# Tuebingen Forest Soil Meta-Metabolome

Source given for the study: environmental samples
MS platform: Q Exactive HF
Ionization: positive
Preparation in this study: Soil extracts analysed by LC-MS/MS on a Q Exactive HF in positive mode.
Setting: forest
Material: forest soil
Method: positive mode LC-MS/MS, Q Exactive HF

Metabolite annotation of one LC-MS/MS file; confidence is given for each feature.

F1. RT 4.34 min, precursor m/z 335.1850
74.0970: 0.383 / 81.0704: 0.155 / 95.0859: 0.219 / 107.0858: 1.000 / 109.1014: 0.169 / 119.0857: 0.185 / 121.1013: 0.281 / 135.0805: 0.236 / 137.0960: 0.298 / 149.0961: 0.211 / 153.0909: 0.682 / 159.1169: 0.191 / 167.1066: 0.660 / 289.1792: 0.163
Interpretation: The ion is C19H27O5+.
Peak formulas, by exact mass: 81.0704 C6H9+; 95.0859 C7H11+; 107.0858 C8H11+; 109.1014 C8H13+; 119.0857 C9H11+; 137.0960 C9H13O+; 153.0909 C9H13O2+; 167.1066 C10H15O2+

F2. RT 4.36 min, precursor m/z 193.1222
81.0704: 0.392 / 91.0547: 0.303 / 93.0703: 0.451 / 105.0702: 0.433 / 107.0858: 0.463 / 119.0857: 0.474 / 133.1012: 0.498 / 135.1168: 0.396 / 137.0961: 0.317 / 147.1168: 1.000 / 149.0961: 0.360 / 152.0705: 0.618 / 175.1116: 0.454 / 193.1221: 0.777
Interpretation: The ion is C12H17O2+.
Peak formulas, by exact mass: 81.0704 C6H9+; 91.0547 C7H7+; 93.0703 C7H9+; 105.0702 C8H9+ loss of C4H8O2; 107.0858 C8H11+ loss of C4H6O2; 119.0857 C9H11+ loss of C3H6O2; 135.1168 C10H15+ loss of C2H2O2; 137.0961 C9H13O+ loss of C3H4O; 147.1168 C11H15+ loss of CH2O2; 175.1116 C12H15O+ loss of H2O; 193.1221 C12H17O2+ (precursor)

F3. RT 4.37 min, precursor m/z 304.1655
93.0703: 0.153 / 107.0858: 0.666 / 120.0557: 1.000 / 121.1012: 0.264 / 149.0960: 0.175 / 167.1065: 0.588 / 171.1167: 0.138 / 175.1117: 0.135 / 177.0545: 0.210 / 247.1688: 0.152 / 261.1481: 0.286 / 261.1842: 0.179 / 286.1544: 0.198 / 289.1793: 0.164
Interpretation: Ion formula probably C16H22N3O3+.
Peak formulas, by exact mass: 93.0703 C7H9+; 107.0858 C8H11+; 120.0557 C6H6N3+; 167.1065 C10H15O2+; 171.1167 C13H15+; 175.1117 C12H15O+; 177.0545 C10H9O3+; 247.1688 C14H21N3O+•

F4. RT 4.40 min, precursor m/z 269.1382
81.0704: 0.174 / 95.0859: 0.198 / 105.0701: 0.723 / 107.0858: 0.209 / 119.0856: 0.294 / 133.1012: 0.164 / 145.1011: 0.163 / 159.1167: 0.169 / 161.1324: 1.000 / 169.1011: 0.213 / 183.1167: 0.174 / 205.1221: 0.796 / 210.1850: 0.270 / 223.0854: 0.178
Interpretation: Ion C14H21O5+, likely [M+H]+ of C14H20O5; structure open.
Peak formulas, by exact mass: 81.0704 C6H9+; 95.0859 C7H11+; 105.0701 C8H9+; 107.0858 C8H11+; 119.0856 C9H11+; 161.1324 C12H17+; 169.1011 C13H13+; 205.1221 C13H17O2+ loss of CH2O2 + H2O

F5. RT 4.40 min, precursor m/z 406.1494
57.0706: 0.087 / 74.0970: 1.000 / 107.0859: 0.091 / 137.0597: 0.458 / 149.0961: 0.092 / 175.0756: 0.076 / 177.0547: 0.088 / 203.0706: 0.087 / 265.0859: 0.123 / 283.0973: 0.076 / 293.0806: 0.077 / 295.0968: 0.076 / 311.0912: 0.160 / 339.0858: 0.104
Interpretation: The ion is C20H24NO8+.
Peak formulas, by exact mass: 57.0706 C4H9+; 107.0859 C8H11+; 137.0597 C8H9O2+; 175.0756 C11H11O2+; 177.0547 C10H9O3+; 203.0706 C12H11O3+; 265.0859 C17H13O3+; 283.0973 C17H15O4+; 293.0806 C18H13O4+; 295.0968 C18H15O4+; 311.0912 C18H15O5+ loss of C2H9NO3

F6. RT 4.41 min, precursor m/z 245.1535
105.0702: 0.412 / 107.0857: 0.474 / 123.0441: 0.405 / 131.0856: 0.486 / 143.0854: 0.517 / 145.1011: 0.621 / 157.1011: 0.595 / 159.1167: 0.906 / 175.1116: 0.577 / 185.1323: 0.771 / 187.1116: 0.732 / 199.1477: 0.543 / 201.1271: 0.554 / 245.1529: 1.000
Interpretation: The ion is C16H21O2+.
Peak formulas, by exact mass: 105.0702 C8H9+; 107.0857 C8H11+; 123.0441 C7H7O2+; 143.0854 C11H11+; 157.1011 C12H13+ loss of C4H8O2; 175.1116 C12H15O+ loss of C4H6O; 185.1323 C14H17+ loss of C2H4O2; 187.1116 C13H15O+ loss of C3H6O; 199.1477 C15H19+ loss of CH2O2; 201.1271 C14H17O+ loss of C2H4O; 245.1529 C16H21O2+ (precursor)

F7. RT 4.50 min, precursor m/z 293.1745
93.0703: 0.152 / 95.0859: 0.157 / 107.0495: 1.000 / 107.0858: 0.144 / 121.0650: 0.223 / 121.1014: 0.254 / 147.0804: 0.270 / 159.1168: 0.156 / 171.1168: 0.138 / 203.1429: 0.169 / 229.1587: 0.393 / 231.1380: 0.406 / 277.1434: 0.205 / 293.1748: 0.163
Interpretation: Ion C17H25O4+, likely [M+H]+ of C17H24O4; structure open.
Peak formulas, by exact mass: 93.0703 C7H9+; 95.0859 C7H11+; 107.0495 C7H7O+; 107.0858 C8H11+; 121.0650 C8H9O+; 171.1168 C13H15+; 203.1429 C14H19O+ loss of C3H6O3; 229.1587 C16H21O+ loss of CH2O2 + H2O; 231.1380 C15H19O2+ loss of C2H6O2; 277.1434 C16H21O4+ loss of CH4; 293.1748 C17H25O4+ (precursor)
Possible structures for C17H24O4 [M+H]+ (probability): CC1(C(=O)O)CCCC2(C)C1CCC1=CC(=O)CCC12O 0.33; Aquilarabietic acid K, CC1(C(=O)O)CCCC2(C)C3CCC(=O)CC3C(=O)CC12 0.03; not listed 0.64

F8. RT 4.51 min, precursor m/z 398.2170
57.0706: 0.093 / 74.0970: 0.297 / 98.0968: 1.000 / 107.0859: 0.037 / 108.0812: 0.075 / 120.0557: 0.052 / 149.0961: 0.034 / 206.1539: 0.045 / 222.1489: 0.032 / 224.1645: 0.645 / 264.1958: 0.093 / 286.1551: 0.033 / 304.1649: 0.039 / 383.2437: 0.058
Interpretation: The ion is C20H32NO7+.
Peak formulas, by exact mass: 57.0706 C4H9+; 206.1539 C13H20NO+; 224.1645 C13H22NO2+; 264.1958 C16H26NO2+

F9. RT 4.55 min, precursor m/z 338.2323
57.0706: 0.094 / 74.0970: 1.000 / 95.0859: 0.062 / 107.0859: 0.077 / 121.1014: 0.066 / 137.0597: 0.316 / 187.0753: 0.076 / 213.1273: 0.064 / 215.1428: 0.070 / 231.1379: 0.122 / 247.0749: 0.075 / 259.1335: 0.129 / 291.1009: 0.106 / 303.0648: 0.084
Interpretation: The ion is C19H32NO4+.
Peak formulas, by exact mass: 57.0706 C4H9+; 95.0859 C7H11+; 107.0859 C8H11+; 137.0597 C8H9O2+

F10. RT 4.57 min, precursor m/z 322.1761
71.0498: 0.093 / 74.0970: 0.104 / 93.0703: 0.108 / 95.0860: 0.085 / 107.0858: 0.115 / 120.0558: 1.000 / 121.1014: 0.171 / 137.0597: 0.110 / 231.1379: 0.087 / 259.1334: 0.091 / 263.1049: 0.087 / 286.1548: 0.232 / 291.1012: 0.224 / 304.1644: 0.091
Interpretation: Ion formula probably C16H24N3O4+.
Peak formulas, by exact mass: 71.0498 C4H7O+; 74.0970 C4H12N+; 93.0703 C7H9+; 95.0860 C7H11+; 107.0858 C8H11+; 120.0558 C6H6N3+; 137.0597 C8H9O2+; 231.1379 C15H19O2+ loss of CH5N3O2; 286.1548 C16H20N3O2+ loss of 2 H2O

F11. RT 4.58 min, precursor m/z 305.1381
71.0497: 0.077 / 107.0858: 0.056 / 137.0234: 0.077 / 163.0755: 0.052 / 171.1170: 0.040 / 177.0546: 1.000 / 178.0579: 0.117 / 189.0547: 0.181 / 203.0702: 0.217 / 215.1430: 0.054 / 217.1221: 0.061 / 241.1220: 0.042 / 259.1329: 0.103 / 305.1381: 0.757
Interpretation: The ion is C17H21O5+.
Peak formulas, by exact mass: 71.0497 C4H7O+; 107.0858 C8H11+; 137.0234 C7H5O3+; 163.0755 C10H11O2+; 171.1170 C13H15+; 177.0546 C10H9O3+; 189.0547 C11H9O3+; 203.0702 C12H11O3+; 215.1430 C15H19O+ loss of C2H2O4; 217.1221 C14H17O2+ loss of C3H4O3; 241.1220 C16H17O2+ loss of CH2O2 + H2O; 259.1329 C16H19O3+ loss of CH2O2; 305.1381 C17H21O5+ (precursor)

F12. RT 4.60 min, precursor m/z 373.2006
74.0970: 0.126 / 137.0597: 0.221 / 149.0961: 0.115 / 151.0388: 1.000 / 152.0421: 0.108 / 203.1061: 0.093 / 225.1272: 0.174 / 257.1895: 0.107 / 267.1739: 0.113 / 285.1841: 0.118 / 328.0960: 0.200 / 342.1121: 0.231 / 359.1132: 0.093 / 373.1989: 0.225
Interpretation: The ion is C22H29O5+.
Peak formulas, by exact mass: 137.0597 C8H9O2+; 151.0388 C8H7O3+; 225.1272 C16H17O+; 373.1989 C22H29O5+ (precursor)

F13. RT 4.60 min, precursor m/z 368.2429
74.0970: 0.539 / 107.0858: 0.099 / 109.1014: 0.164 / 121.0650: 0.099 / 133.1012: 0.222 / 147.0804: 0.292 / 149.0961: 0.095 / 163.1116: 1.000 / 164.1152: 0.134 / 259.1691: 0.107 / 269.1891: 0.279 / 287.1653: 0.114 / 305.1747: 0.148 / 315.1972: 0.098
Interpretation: The ion is C20H34NO5+.
Peak formulas, by exact mass: 107.0858 C8H11+; 109.1014 C8H13+; 121.0650 C8H9O+; 163.1116 C11H15O+; 259.1691 C17H23O2+; 287.1653 C18H23O3+ loss of C2H11NO2; 305.1747 C18H25O4+ loss of C2H9NO

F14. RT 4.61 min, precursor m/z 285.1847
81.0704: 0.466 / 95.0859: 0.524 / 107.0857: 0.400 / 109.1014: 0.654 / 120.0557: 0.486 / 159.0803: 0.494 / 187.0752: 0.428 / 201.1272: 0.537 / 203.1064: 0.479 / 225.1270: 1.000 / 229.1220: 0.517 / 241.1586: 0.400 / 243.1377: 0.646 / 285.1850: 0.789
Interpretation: The ion is C19H25O2+.
Peak formulas, by exact mass: 81.0704 C6H9+; 95.0859 C7H11+; 107.0857 C8H11+; 109.1014 C8H13+; 159.0803 C11H11O+; 187.0752 C12H11O2+ loss of C7H14; 201.1272 C14H17O+ loss of C5H8O; 203.1064 C13H15O2+ loss of C6H10; 225.1270 C16H17O+ loss of C3H8O; 229.1220 C15H17O2+ loss of C4H8; 241.1586 C17H21O+ loss of C2H4O; 243.1377 C16H19O2+ loss of C3H6; 285.1850 C19H25O2+ (precursor)

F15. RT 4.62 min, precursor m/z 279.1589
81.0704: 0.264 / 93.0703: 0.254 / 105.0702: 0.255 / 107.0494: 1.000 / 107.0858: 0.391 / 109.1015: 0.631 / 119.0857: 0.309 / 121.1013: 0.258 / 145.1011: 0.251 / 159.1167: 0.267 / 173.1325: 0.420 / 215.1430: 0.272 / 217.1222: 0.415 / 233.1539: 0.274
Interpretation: Ion C16H23O4+, likely [M+H]+ of C16H22O4; structure open.
Peak formulas, by exact mass: 81.0704 C6H9+; 93.0703 C7H9+; 105.0702 C8H9+; 107.0494 C7H7O+; 107.0858 C8H11+; 109.1015 C8H13+; 119.0857 C9H11+; 173.1325 C13H17+; 215.1430 C15H19O+ loss of CH2O2 + H2O; 217.1222 C14H17O2+ loss of C2H6O2; 233.1539 C15H21O2+ loss of CH2O2

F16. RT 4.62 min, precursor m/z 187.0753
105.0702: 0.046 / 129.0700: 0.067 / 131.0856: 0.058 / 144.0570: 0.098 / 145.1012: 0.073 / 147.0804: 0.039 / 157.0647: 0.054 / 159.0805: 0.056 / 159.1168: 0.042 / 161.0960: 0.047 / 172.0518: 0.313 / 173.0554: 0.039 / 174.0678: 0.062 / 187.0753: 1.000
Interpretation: The ion is C12H11O2+. May be an in-source fragment of F14.
Peak formulas, by exact mass: 105.0702 C8H9+ loss of C4H2O2; 129.0700 C10H9+ loss of C2H2O2; 144.0570 C10H8O+•; 157.0647 C11H9O+ loss of CH2O; 159.0805 C11H11O+ loss of CO; 172.0518 C11H8O2+•; 174.0678 C11H10O2+•; 187.0753 C12H11O2+ (precursor)

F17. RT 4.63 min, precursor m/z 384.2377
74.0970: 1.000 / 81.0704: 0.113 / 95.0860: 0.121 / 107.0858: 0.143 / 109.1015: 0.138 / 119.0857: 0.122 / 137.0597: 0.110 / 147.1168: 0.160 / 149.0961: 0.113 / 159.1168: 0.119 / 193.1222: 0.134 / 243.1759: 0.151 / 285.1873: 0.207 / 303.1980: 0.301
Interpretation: The ion is C20H34NO6+.
Peak formulas, by exact mass: 81.0704 C6H9+; 95.0860 C7H11+; 107.0858 C8H11+; 109.1015 C8H13+; 119.0857 C9H11+; 137.0597 C8H9O2+; 147.1168 C11H15+; 193.1222 C12H17O2+

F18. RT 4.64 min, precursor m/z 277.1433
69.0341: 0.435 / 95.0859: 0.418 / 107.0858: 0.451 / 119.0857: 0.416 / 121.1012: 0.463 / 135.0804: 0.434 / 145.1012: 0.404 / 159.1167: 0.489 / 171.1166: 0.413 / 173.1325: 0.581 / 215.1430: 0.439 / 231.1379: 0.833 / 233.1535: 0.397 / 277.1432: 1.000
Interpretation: The ion is C16H21O4+.
Peak formulas, by exact mass: 69.0341 C4H5O+; 95.0859 C7H11+; 107.0858 C8H11+; 119.0857 C9H11+; 171.1166 C13H15+; 173.1325 C13H17+; 215.1430 C15H19O+ loss of CH2O3; 231.1379 C15H19O2+ loss of CH2O2; 233.1535 C15H21O2+ loss of CO2; 277.1432 C16H21O4+ (precursor)

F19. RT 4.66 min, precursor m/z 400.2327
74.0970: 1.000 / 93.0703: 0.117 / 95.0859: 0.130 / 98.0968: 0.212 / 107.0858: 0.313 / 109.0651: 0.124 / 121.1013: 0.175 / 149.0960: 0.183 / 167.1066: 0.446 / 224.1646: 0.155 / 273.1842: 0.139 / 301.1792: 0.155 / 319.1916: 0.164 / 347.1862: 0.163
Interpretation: The ion is C20H34NO7+.
Peak formulas, by exact mass: 93.0703 C7H9+; 95.0859 C7H11+; 107.0858 C8H11+; 109.0651 C7H9O+; 167.1066 C10H15O2+; 224.1646 C13H22NO2+; 319.1916 C19H27O4+ loss of CH7NO3; 347.1862 C20H27O5+ loss of 2 H2O + NH3

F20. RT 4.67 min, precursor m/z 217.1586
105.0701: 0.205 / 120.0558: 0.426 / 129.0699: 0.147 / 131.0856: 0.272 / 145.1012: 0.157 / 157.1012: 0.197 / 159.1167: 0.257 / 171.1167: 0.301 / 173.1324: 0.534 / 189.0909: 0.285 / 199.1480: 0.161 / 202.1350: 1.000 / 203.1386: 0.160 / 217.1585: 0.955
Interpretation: The ion is C15H21O+.
Peak formulas, by exact mass: 105.0701 C8H9+; 129.0699 C10H9+ loss of C5H12O; 157.1012 C12H13+ loss of C3H8O; 171.1167 C13H15+ loss of C2H6O; 173.1324 C13H17+ loss of C2H4O; 199.1480 C15H19+ loss of H2O; 202.1350 C14H18O+•; 217.1585 C15H21O+ (precursor)

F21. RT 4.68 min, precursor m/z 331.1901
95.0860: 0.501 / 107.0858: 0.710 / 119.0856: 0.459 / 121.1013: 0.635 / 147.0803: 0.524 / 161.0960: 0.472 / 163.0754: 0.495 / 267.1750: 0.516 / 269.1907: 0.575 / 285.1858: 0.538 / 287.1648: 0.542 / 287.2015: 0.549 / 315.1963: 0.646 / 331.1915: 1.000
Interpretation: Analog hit: 9-hydroxy-1,4a-dimethyl-7-propan-2-yl-2,3,4,9,10,10a-hexahydrophenanthrene-1-carboxylic acid | CC(C)c1ccc2c(c1)C(O)CC1C(C)(C(=O)O)CCCC21C | [M+H]+ | delta +13.9793 | +O -H2. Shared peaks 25, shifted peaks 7. So [M+H]+ of C20H26O4. The link is tentative.
Peak formulas, by exact mass: 95.0860 C7H11+; 107.0858 C8H11+; 119.0856 C9H11+; 161.0960 C11H13O+; 163.0754 C10H11O2+; 267.1750 C19H23O+ loss of CH2O2 + H2O; 269.1907 C19H25O+ loss of CH2O3; 285.1858 C19H25O2+ loss of CH2O2; 331.1915 C20H27O4+ (precursor)

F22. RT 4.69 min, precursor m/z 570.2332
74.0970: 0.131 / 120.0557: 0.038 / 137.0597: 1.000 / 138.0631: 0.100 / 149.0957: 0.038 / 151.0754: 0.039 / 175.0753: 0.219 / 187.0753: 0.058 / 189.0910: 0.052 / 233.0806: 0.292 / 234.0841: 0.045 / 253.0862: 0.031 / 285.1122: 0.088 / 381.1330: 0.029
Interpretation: Ion C30H36NO10+, likely [M+NH4]+ of C30H32O10; structure open.
Peak formulas, by exact mass: 137.0597 C8H9O2+; 175.0753 C11H11O2+; 187.0753 C12H11O2+; 189.0910 C12H13O2+; 233.0806 C13H13O4+; 285.1122 C17H17O4+

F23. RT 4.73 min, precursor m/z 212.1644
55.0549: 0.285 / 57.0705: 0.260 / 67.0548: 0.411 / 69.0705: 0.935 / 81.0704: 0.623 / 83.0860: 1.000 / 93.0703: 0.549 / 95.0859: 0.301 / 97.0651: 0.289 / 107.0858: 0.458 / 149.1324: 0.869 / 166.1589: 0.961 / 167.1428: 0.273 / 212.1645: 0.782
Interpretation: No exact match. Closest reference: Dodecanedioic acid, O=C(O)CCCCCCCCCCC(=O)O ([M+H-H2O]+ 213.1485), shifted by -0.9840 (+HN -O). 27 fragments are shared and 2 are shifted. That gives C12H22NO2+. Likely change: O replaced by NH (such as acid to amide). The scaffold is a hypothesis.
Peak formulas, by exact mass: 55.0549 C4H7+; 57.0705 C4H9+; 67.0548 C5H7+; 69.0705 C5H9+; 81.0704 C6H9+; 83.0860 C6H11+; 93.0703 C7H9+; 95.0859 C7H11+; 97.0651 C6H9O+; 107.0858 C8H11+; 149.1324 C11H17+ loss of CH5NO2; 166.1589 C11H20N+ loss of CH2O2; 167.1428 C11H19O+ loss of CH3NO; 212.1645 C12H22NO2+ (precursor)

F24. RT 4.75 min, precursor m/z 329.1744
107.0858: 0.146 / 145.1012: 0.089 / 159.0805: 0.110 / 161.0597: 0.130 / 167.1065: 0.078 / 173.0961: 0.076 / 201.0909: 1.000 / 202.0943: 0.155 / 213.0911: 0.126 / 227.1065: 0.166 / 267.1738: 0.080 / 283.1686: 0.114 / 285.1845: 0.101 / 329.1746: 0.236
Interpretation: The ion is C20H25O4+.
Peak formulas, by exact mass: 107.0858 C8H11+; 159.0805 C11H11O+; 161.0597 C10H9O2+; 167.1065 C10H15O2+; 173.0961 C12H13O+; 201.0909 C13H13O2+; 213.0911 C14H13O2+; 227.1065 C15H15O2+; 329.1746 C20H25O4+ (precursor)

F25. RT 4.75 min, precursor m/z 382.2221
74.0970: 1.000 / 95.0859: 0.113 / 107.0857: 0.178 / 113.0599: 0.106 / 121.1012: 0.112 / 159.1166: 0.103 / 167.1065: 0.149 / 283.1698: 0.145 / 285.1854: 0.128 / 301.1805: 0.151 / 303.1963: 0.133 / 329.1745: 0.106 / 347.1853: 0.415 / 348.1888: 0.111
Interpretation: The ion is C20H32NO6+.
Peak formulas, by exact mass: 95.0859 C7H11+; 107.0857 C8H11+; 113.0599 C6H9O2+; 167.1065 C10H15O2+; 283.1698 C19H23O2+ loss of CH9NO4; 285.1854 C19H25O2+ loss of CH7NO4; 301.1805 C19H25O3+ loss of CH7NO3; 303.1963 C19H27O3+ loss of CH5NO3; 329.1745 C20H25O4+ loss of 2 H2O + NH3; 347.1853 C20H27O5+ loss of H2O + NH3

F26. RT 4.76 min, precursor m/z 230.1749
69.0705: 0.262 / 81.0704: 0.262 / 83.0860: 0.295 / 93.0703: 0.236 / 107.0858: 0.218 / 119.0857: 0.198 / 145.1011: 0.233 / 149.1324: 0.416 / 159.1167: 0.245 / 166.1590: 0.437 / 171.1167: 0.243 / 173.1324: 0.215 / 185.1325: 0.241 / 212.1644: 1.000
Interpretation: Ion C12H24NO3+, likely [M+H]+ of C12H23NO3; structure open.
Peak formulas, by exact mass: 69.0705 C5H9+; 81.0704 C6H9+; 83.0860 C6H11+; 93.0703 C7H9+; 107.0858 C8H11+; 119.0857 C9H11+; 149.1324 C11H17+ loss of CH7NO3; 166.1590 C11H20N+ loss of CH2O2 + H2O; 212.1644 C12H22NO2+ loss of H2O

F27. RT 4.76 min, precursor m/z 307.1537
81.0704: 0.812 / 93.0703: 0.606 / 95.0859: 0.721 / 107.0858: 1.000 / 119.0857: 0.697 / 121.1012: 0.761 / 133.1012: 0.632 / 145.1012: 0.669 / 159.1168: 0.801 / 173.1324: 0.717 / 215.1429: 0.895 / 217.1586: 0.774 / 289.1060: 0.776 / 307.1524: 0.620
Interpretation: Not annotated.

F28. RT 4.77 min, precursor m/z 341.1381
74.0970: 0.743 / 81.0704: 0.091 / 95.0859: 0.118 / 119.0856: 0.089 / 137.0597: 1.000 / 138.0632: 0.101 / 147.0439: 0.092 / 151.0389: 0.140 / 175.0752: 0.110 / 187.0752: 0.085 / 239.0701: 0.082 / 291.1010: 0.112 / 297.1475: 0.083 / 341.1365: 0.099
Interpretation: The ion is C20H21O5+.
Peak formulas, by exact mass: 81.0704 C6H9+; 95.0859 C7H11+; 119.0856 C9H11+; 137.0597 C8H9O2+; 147.0439 C9H7O2+; 151.0389 C8H7O3+; 175.0752 C11H11O2+; 187.0752 C12H11O2+; 239.0701 C15H11O3+; 341.1365 C20H21O5+ (precursor)
Possible structures (probability): pinoresinol, COc1cc(C2OCC3C(c4ccc(O)c(OC)c4)OCC23)ccc1O as [M+H-H2O]+ 0.23; COc1cc(C2OCC3C(c4ccc5c(c4)CO5)OCC23)ccc1O as [M+H]+ 0.03; not listed 0.74

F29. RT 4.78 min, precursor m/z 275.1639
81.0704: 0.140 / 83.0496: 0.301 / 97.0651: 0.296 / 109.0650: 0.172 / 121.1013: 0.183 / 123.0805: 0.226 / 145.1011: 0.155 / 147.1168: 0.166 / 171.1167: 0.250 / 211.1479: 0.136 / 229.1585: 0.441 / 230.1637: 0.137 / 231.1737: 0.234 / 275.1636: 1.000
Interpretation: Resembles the [M+H-2H2O]+ spectrum of Dihydroartemisinin (CC1CCC2C(C)C(O)OC3OC4(C)CCC1C32OO4, m/z 249.1485); the precursor differs by +C2H2. 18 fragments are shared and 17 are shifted. That gives C17H23O3+. The link is tentative.
Peak formulas, by exact mass: 81.0704 C6H9+; 83.0496 C5H7O+; 97.0651 C6H9O+; 109.0650 C7H9O+; 147.1168 C11H15+; 171.1167 C13H15+; 211.1479 C16H19+ loss of CH2O2 + H2O; 229.1585 C16H21O+ loss of CH2O2; 275.1636 C17H23O3+ (precursor)

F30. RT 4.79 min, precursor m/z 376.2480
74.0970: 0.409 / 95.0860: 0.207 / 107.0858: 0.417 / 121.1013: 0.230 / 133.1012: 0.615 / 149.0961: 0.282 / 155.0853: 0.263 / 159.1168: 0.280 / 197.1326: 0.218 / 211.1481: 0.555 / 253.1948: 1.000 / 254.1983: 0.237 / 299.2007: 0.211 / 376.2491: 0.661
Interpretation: The ion is C22H34NO4+. Likely class: Prenol lipids.
Peak formulas, by exact mass: 95.0860 C7H11+; 107.0858 C8H11+; 155.0853 C12H11+; 197.1326 C15H17+; 211.1481 C16H19+; 253.1948 C19H25+; 299.2007 C20H27O2+ loss of C2H7NO2; 376.2491 C22H34NO4+ (precursor)

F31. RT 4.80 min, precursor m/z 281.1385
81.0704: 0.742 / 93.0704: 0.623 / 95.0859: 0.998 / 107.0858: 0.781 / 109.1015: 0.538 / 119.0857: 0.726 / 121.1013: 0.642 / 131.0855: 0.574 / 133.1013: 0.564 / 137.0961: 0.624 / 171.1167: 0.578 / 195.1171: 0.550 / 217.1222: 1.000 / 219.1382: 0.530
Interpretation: Ion C15H21O5+, likely [M+H]+ of C15H20O5; structure open.
Peak formulas, by exact mass: 81.0704 C6H9+; 93.0704 C7H9+; 95.0859 C7H11+; 107.0858 C8H11+; 109.1015 C8H13+; 119.0857 C9H11+; 137.0961 C9H13O+; 171.1167 C13H15+; 217.1222 C14H17O2+ loss of CH2O2 + H2O; 219.1382 C14H19O2+ loss of CH2O3

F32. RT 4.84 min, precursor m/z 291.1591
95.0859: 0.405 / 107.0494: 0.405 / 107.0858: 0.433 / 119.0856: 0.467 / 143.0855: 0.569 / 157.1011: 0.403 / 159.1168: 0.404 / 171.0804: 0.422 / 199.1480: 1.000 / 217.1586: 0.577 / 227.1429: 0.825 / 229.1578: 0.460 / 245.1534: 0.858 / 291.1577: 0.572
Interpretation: No confident match or formula.

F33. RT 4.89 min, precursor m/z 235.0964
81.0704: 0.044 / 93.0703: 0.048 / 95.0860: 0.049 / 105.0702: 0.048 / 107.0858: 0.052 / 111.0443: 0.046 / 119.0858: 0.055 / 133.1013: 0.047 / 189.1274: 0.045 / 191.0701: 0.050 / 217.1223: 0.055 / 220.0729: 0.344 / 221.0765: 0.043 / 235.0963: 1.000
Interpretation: Ion C13H15O4+, likely [M+H]+ of C13H14O4; structure open.
Peak formulas, by exact mass: 81.0704 C6H9+; 93.0703 C7H9+; 95.0860 C7H11+; 105.0702 C8H9+; 107.0858 C8H11+; 111.0443 C6H7O2+; 119.0858 C9H11+; 191.0701 C11H11O3+ loss of C2H4O; 220.0729 C12H12O4+•; 235.0963 C13H15O4+ (precursor)
